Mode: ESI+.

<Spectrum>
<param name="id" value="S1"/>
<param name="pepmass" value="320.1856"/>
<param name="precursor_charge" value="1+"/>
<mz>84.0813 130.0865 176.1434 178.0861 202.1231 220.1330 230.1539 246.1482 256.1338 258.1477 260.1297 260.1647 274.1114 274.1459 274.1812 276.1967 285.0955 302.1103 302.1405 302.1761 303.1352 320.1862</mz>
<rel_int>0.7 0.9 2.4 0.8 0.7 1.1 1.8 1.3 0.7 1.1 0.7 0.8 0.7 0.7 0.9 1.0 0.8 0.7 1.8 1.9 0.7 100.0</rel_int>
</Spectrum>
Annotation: Peaks explained: 302.1761 C18H24NO3+, 230.1539 C15H20NO+, 220.1330 C13H18NO2+, 176.1434 C12H18N+. The ion is C18H26NO4+. Eluted at 0.7 min.

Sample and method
Source given for the study: environmental samples
Instrument: Q Exactive
Preparation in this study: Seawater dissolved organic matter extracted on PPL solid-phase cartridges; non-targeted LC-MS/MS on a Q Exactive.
This injection: material: seawater dissolved organic matter, PPL extract; setting: California Current Ecosystem, summer 2019; extract: PPL solid-phase extraction
Title: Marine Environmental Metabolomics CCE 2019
